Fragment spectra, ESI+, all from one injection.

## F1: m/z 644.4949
strong (>30%): 89.060 [C4H9O2+] 133.086 [C6H13O3+]
medium (5-30%): 87.044 [C4H7O2+] 177.112 [C8H17O4+] 459.280 [C20H43O11+]
Best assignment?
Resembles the [M+NH4]+ spectrum of Polidocanol (CCCCCCCCCCCCOCCOCCOCCOCCOCCOCCOCCOCCOCCO, m/z 600.4681); the precursor differs by +C2H4O. So [M+NH4]+ of C32H66O11. The formula is firmer than the structure. tR 11.6 min.

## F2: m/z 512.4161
strong (>30%): 89.060 [C4H9O2+] 133.086 [C6H13O3+] 328.205
medium (5-30%): 90.063 134.089 177.112 [C8H17O4+] 327.201 [C14H31O8+]
weak (<5%): 178.116
Annotation?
C26H58NO8+; most likely C26H54O8 as [M+NH4]+. No structure assigned. tR 11.9 min.
Possible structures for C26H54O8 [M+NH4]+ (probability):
Dodecylheptaglycol, CCCCCCCCCCCCOCCOCCOCCOCCOCCOCCOCCO, p=30%
CCCCCCCCCCC(C)OCCOCCOCCOCCOCCOCCOCCO (in silico), p=5%
not listed, p=65%

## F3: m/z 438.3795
strong (>30%): 89.059 133.086 239.149 [C10H23O6+]
medium (5-30%): 151.096 [C6H15O4+] 177.112 195.123 [C8H19O5+]
Which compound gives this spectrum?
C23H52NO6+; most likely C23H48O6 as [M+NH4]+. No structure assigned. Likely class: Organooxygen compounds. tR 11.8 min.
Possible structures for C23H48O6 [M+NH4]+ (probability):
2-[2-[2-[2-(2-tridecoxyethoxy)ethoxy]ethoxy]ethoxy]ethanol, CCCCCCCCCCCCCOCCOCCOCCOCCOCCO, p=13%
CCCCCCCCCCCC(C)OCCOCCOCCOCCOCCO (in silico), p=8%
CCCCCCCC(CCCCC)OCCOCCOCCOCCOCCO, p=3%
not listed, p=76%

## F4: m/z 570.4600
strong (>30%): 89.060 [C4H9O2+] 133.086 [C6H13O3+] 371.228 [C16H35O9+]
medium (5-30%): 177.112 [C8H17O4+]
weak (<5%): 87.044 [C4H7O2+] 283.176 [C12H27O7+] 327.202 [C14H31O8+]
Which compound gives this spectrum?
C29H64NO9+; most likely C29H60O9 as [M+NH4]+. No structure assigned. tR 11.6 min.
Possible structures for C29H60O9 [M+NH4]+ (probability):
CCCCCCCCCCCC(C)OCCOCCOCCOCCOCCOCCOCCOCCO, p=26%
CCCCCCCCCCCCCOCCOCCOCCOCCOCCOCCOCCOCCO, p=14%
CCCCCCCCCCC(CC)OCCOCCOCCOCCOCCOCCOCCOCCO (in silico), p=4%
CCCCCCC(CCCCCC)OCCOCCOCCOCCOCCOCCOCCOCCO (in silico), p=3%
not listed, p=53%

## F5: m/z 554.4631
strong (>30%): 89.060 133.086 327.203
medium (5-30%): 87.044 [C4H7O2+] 103.039 [C4H7O3+] 177.113
weak (<5%): 85.101 [C6H13+] 211.206 [C14H27O+] 239.150 283.177 554.470
Annotation?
C29H64NO8+; most likely C29H60O8 as [M+NH4]+. No structure assigned. tR 11.8 min.
Possible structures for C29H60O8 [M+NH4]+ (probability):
CCCCCCCCCCCCCCCOCCOCCOCCOCCOCCOCCOCCO, p=24%
CCCCCCCCCCCCCC(C)OCCOCCOCCOCCOCCOCCOCCO (in silico), p=6%
not listed, p=70%

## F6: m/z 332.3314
strong (>30%): 91.054 [C7H7+] 332.332 [C23H42N+ precursor]
medium (5-30%): 240.269 [C16H34N+ (loss of C7H8)]
Best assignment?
[M]+ of C23H42N: Benzyl-dimethyl-tetradecylammonium, CCCCCCCCCCCCCC[N+](C)(C)Cc1ccccc1, or an isomer much like it. Likely class: Benzene and substituted derivatives. tR 11.7 min.
Possible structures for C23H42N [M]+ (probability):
Benzyl-dimethyl-tetradecylammonium, CCCCCCCCCCCCCC[N+](C)(C)Cc1ccccc1, p=97%
not listed, p=3%

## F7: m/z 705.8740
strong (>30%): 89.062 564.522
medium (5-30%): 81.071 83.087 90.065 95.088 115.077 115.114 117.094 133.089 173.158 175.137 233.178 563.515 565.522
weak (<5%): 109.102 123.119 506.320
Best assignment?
Unassigned. tR 11.5 min.

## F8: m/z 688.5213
strong (>30%): 89.060 [C4H9O2+] 133.086 [C6H13O3+]
medium (5-30%): 87.044 [C4H7O2+] 177.112 [C8H17O4+] 503.307 [C22H47O12+]
weak (<5%): 221.139 [C10H21O5+]
What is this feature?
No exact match. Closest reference: Polidocanol, CCCCCCCCCCCCOCCOCCOCCOCCOCCOCCOCCOCCOCCO ([M+NH4]+ 600.4681), shifted by +88.0524 (+C4H8O2). Likely C34H70O12, observed as [M+NH4]+. Treat the relationship as a lead only. tR 11.5 min.

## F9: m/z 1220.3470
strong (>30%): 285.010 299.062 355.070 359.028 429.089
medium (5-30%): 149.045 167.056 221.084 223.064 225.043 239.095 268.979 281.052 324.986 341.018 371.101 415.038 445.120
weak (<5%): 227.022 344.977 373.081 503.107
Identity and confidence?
No annotation. tR 11.9 min.

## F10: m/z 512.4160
strong (>30%): 89.060 [C4H9O2+] 133.086 [C6H13O3+] 327.202 [C14H31O8+]
medium (5-30%): 177.112 [C8H17O4+] 283.176 [C12H27O7+]
weak (<5%): 239.149 [C10H23O6+]
Which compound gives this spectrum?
C26H58NO8+; most likely C26H54O8 as [M+NH4]+. No structure assigned. tR 11.7 min.
Possible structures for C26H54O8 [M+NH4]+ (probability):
Dodecylheptaglycol, CCCCCCCCCCCCOCCOCCOCCOCCOCCOCCOCCO, p=30%
CCCCCCCCCCC(C)OCCOCCOCCOCCOCCOCCOCCO (in silico), p=5%
not listed, p=65%

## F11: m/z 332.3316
strong (>30%): 91.054 [C7H7+] 332.332 [C23H42N+ precursor]
medium (5-30%): 240.269 [C16H34N+ (loss of C7H8)]
What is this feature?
[M]+ of C23H42N: Benzyl-dimethyl-tetradecylammonium, CCCCCCCCCCCCCC[N+](C)(C)Cc1ccccc1, or an isomer much like it. Likely class: Benzene and substituted derivatives. tR 11.8 min.
Possible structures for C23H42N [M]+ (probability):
Benzyl-dimethyl-tetradecylammonium, CCCCCCCCCCCCCC[N+](C)(C)Cc1ccccc1, p=97%
not listed, p=3%

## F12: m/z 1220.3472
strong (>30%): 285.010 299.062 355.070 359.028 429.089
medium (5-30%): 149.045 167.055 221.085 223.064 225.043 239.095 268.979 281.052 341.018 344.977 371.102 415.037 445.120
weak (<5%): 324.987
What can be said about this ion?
No annotation. tR 11.9 min.

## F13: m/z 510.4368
strong (>30%): 89.059 133.086 283.175 [C12H27O7+]
medium (5-30%): 71.085 [C5H11+] 87.044 [C4H7O2+] 103.038 [C4H7O3+] 177.112 211.206 [C14H27O+]
weak (<5%): 85.101 [C6H13+] 239.149 [C10H23O6+] 297.155 510.436 [C27H60NO7+ precursor]
What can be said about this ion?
C27H60NO7+; most likely C27H56O7 as [M+NH4]+. No structure assigned. tR 11.8 min.
Possible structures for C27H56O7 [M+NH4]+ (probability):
CCCCCCCCCCCCCCCOCCOCCOCCOCCOCCOCCO, p=36%
CCCCCCCCCCCCCC(C)OCCOCCOCCOCCOCCOCCO (in silico), p=7%
not listed, p=57%

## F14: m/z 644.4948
strong (>30%): 89.060 [C4H9O2+] 133.086 [C6H13O3+]
medium (5-30%): 87.044 [C4H7O2+] 177.112 [C8H17O4+] 459.280 [C20H43O11+]
What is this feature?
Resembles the [M+NH4]+ spectrum of Polidocanol (CCCCCCCCCCCCOCCOCCOCCOCCOCCOCCOCCOCCOCCO, m/z 600.4681); the precursor differs by +C2H4O. Formula C32H66O11, [M+NH4]+. The link is tentative. tR 11.9 min.

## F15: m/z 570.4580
strong (>30%): 89.060 [C4H9O2+] 133.086 [C6H13O3+]
medium (5-30%): 90.063 134.089 177.112 [C8H17O4+] 371.228 [C16H35O9+] 372.232
weak (<5%): 87.044 [C4H7O2+] 178.116
What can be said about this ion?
C29H64NO9+; most likely C29H60O9 as [M+NH4]+. No structure assigned. tR 11.9 min.
Possible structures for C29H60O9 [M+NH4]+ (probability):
CCCCCCCCCCCC(C)OCCOCCOCCOCCOCCOCCOCCOCCO, p=26%
CCCCCCCCCCCCCOCCOCCOCCOCCOCCOCCOCCOCCO, p=14%
CCCCCCCCCCC(CC)OCCOCCOCCOCCOCCOCCOCCOCCO (in silico), p=4%
CCCCCCC(CCCCCC)OCCOCCOCCOCCOCCOCCOCCOCCO (in silico), p=3%
not listed, p=53%

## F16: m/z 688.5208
strong (>30%): 89.060 [C4H9O2+] 133.086 [C6H13O3+]
medium (5-30%): 87.044 [C4H7O2+] 177.112 [C8H17O4+] 503.305 [C22H47O12+]
What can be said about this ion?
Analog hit: Polidocanol | CCCCCCCCCCCCOCCOCCOCCOCCOCCOCCOCCOCCOCCO | [M+NH4]+ | delta +88.0524 | +C4H8O2. So [M+NH4]+ of C34H70O12. The formula is firmer than the structure. tR 11.9 min.

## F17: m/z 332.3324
strong (>30%): 91.054 [C7H7+]
medium (5-30%): 240.269 [C16H34N+ (loss of C7H8)] 332.332 [C23H42N+ precursor]
What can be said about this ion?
[M]+ of C23H42N: Benzyl-dimethyl-tetradecylammonium, CCCCCCCCCCCCCC[N+](C)(C)Cc1ccccc1, or an isomer much like it. Likely class: Benzene and substituted derivatives. tR 11.9 min.
Possible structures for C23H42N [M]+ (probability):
Benzyl-dimethyl-tetradecylammonium, CCCCCCCCCCCCCC[N+](C)(C)Cc1ccccc1, p=97%
not listed, p=3%

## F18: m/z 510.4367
strong (>30%): 89.059 133.086 283.176 [C12H27O7+]
medium (5-30%): 87.044 [C4H7O2+] 103.039 [C4H7O3+] 103.075 [C5H11O2+] 177.112 195.123 [C8H19O5+] 239.149 [C10H23O6+]
weak (<5%): 211.206 [C14H27O+] 297.154 510.439 [C27H60NO7+ precursor]
Best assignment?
C27H60NO7+; most likely C27H56O7 as [M+NH4]+. No structure assigned. tR 11.7 min.
Possible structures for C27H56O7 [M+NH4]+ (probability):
CCCCCCCCCCCCCCCOCCOCCOCCOCCOCCOCCO, p=36%
CCCCCCCCCCCCCC(C)OCCOCCOCCOCCOCCOCCO (in silico), p=7%
not listed, p=57%

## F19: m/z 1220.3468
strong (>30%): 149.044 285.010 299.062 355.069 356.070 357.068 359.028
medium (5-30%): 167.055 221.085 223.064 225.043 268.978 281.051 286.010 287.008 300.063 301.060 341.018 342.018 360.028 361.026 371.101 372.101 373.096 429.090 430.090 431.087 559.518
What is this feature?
No confident match or formula. tR 11.8 min.

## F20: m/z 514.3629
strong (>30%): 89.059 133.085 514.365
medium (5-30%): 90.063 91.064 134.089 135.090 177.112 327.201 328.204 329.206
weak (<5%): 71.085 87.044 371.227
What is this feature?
Unassigned. tR 11.5 min.

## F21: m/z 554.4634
strong (>30%): 89.059 133.085 327.201 [C14H31O8+]
medium (5-30%): 87.044 [C4H7O2+] 103.039 [C4H7O3+] 103.075 [C5H11O2+] 177.112 211.205 [C14H27O+] 239.149 [C10H23O6+] 283.175 [C12H27O7+] 554.467 [C29H64NO8+ precursor]
weak (<5%): 147.102 [C7H15O3+] 341.181
Best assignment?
C29H64NO8+; most likely C29H60O8 as [M+NH4]+. No structure assigned. tR 11.7 min.
Possible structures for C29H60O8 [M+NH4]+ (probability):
CCCCCCCCCCCCCCCOCCOCCOCCOCCOCCOCCOCCO, p=24%
CCCCCCCCCCCCCC(C)OCCOCCOCCOCCOCCOCCOCCO (in silico), p=6%
not listed, p=70%

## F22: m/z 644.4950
strong (>30%): 89.060 [C4H9O2+] 133.086 [C6H13O3+]
medium (5-30%): 87.044 [C4H7O2+] 177.112 [C8H17O4+] 459.280 [C20H43O11+]
Best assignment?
Level 3: related to the [M+NH4]+ ion of Polidocanol, CCCCCCCCCCCCOCCOCCOCCOCCOCCOCCOCCOCCOCCO, with +C2H4O (+44.0262 Da). So [M+NH4]+ of C32H66O11. The scaffold is a hypothesis. tR 11.8 min.

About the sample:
Source: Burkholderia
MS platform: Orbitrap ID-X
Preparation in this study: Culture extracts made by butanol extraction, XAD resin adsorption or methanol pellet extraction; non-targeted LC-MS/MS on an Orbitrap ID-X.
Sample metadata: method: Orbitrap ID-X LC-MS/MS; extract: butanol; medium: M9
Title: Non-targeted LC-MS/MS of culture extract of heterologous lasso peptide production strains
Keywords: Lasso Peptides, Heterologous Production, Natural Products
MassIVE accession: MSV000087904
